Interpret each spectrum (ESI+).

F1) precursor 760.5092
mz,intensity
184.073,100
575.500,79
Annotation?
C40H75NO10P+; most likely C40H74NO10P as [M+H]+. No structure assigned. Likely class: Glycerophospholipids. (p = 1.00). tR 5.6 min.
Peak assignments: 575.500 = C37H67O4+ (loss of C3H8NO6P); 184.073 = C5H15NO4P+

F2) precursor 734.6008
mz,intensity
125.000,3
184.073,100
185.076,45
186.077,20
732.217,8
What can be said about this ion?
ether phosphatidylcholine; PC O-33:0; C41H84NO7P; [M+H]+. tR 6.3 min.
Peak assignments: 184.073 = C5H15NO4P+

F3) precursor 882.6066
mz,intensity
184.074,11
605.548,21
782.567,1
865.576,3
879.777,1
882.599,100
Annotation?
Formula only (level 4): ion C45H89NO13P+; adduct uncertain. tR 6.3 min.
Peak assignments: 882.599 = C45H89NO13P+ precursor; 865.576 = C45H86O13P+ (loss of NH3); 605.548 = C39H73O4+; 184.074 = C5H15NO4P+

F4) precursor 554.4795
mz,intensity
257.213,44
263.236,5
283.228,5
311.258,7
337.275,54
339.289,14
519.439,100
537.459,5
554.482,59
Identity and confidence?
Level 3: DG 12:0_18:2 | C33H60O5 | [M+NH4]+. tR 6.5 min.
Peak assignments: 554.482 = C33H64NO5+ precursor; 519.439 = C33H59O4+ (loss of H2O + NH3); 339.289 = C21H39O3+; 337.275 = C21H37O3+; 311.258 = C19H35O3+; 283.228 = C17H31O3+; 263.236 = C18H31O+; 257.213 = C15H29O3+

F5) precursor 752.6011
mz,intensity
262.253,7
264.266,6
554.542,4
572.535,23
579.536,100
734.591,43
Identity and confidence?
C44H82NO8+; most likely C44H81NO8 as [M+H]+. No structure assigned. (p = 0.94). tR 6.5 min.
Peak assignments: 734.591 = C44H80NO7+ (loss of H2O); 579.536 = C37H71O4+ (loss of C7H11NO4); 262.253 = C18H32N+

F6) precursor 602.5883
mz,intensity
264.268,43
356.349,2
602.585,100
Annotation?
Best ion formula, uncertain: C40H76NO2+. (p = 0.50). tR 7.8 min.
Peak assignments: 602.585 = C40H76NO2+ precursor; 264.268 = C18H34N+

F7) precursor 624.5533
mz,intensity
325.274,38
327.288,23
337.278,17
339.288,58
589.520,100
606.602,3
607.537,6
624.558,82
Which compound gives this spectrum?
Level 3: DG 35:2 | C38H70O5 | [M+NH4]+. tR 7.8 min.
Peak assignments: 624.558 = C38H74NO5+ precursor; 589.520 = C38H69O4+ (loss of H2O + NH3); 339.288 = C21H39O3+; 337.278 = C24H35N+•; 327.288 = C20H39O3+; 325.274 = C20H37O3+

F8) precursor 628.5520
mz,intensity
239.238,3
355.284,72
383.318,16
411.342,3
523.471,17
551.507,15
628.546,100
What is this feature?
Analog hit: TG 40:0 | [M+NH4]+ | delta -84.0939 | -C6H12. Ion C37H74NO6+, neutral C37H70O6. Suggests C6H12 fewer (shorter chain). The scaffold is a hypothesis. tR 8.4 min.
Peak assignments: 551.507 = C35H67O4+ (loss of C2H7NO2); 523.471 = C33H63O4+ (loss of C4H11NO2); 355.284 = C21H39O4+; 239.238 = C16H31O+

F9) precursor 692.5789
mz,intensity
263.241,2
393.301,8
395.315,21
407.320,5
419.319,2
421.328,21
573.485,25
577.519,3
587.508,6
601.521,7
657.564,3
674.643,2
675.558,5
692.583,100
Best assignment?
The ion is C42H78NO6+. (p = 0.96). tR 8.4 min.
Peak assignments: 692.583 = C42H78NO6+ precursor; 675.558 = C42H75O6+ (loss of NH3); 601.521 = C39H69O4+ (loss of C3H9NO2); 587.508 = C41H65NO+•; 577.519 = C37H69O4+ (loss of C5H9NO2); 573.485 = C37H65O4+ (loss of C5H13NO2); 395.315 = C24H43O4+; 393.301 = C24H41O4+

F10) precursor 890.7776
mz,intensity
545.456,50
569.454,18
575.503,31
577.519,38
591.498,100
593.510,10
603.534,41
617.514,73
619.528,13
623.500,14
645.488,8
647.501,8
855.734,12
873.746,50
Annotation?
The ion is C55H104NO7+. Likely class: Glycerolipids. (p = 0.99). tR 9.6 min.
Peak assignments: 619.528 = C39H71O5+; 617.514 = C39H69O5+; 603.534 = C39H71O4+; 591.498 = C37H67O5+; 577.519 = C37H69O4+; 575.503 = C37H67O4+; 545.456 = C35H61O4+

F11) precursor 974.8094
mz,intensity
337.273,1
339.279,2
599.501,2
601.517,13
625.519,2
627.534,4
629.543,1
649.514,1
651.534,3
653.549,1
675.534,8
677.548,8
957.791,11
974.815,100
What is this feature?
C63H108NO6+; most likely C63H104O6 as [M+NH4]+. No structure assigned. (p = 0.96). tR 10.3 min.
Peak assignments: 974.815 = C63H108NO6+ precursor; 957.791 = C63H105O6+ (loss of NH3); 677.548 = C45H73O4+; 675.534 = C45H71O4+; 653.549 = C43H73O4+; 651.534 = C43H71O4+; 627.534 = C41H71O4+; 625.519 = C41H69O4+; 601.517 = C39H69O4+; 599.501 = C39H67O4+; 337.273 = C21H37O3+

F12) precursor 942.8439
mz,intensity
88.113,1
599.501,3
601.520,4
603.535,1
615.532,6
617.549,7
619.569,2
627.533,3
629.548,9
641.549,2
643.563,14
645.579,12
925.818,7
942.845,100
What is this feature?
The ion is C60H112NO6+. (p = 0.99). tR 10.8 min.
Peak assignments: 942.845 = C60H112NO6+ precursor; 925.818 = C60H109O6+ (loss of NH3); 645.579 = C42H77O4+; 643.563 = C42H75O4+; 641.549 = C42H73O4+; 629.548 = C41H73O4+; 627.533 = C41H71O4+; 619.569 = C40H75O4+; 617.549 = C40H73O4+; 615.532 = C40H71O4+; 603.535 = C39H71O4+; 601.520 = C39H69O4+; 599.501 = C39H67O4+

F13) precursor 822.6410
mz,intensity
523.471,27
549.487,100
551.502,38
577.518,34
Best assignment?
Lipid HexCer 40:1;O3 (C46H89NO9, [M+Na]+); chains and positions are not fixed. This ion alone may not settle the call. (p = 0.90). tR 11.1 min.

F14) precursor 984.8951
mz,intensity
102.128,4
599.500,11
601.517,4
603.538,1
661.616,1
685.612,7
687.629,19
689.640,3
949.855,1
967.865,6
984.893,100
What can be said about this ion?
The ion is C63H118NO6+. (p = 1.00). tR 11.2 min.
Peak assignments: 984.893 = C63H118NO6+ precursor; 967.865 = C63H115O6+ (loss of NH3); 949.855 = C63H113O5+ (loss of H2O + NH3); 687.629 = C45H83O4+; 685.612 = C45H81O4+; 661.616 = C43H81O4+; 603.538 = C39H71O4+; 601.517 = C39H69O4+

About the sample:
Source: Mus musculus
Material: sciatic nerve
Time: 24 weeks of age
Treatment: high-fat diet
Strain: C57BL/6
Title: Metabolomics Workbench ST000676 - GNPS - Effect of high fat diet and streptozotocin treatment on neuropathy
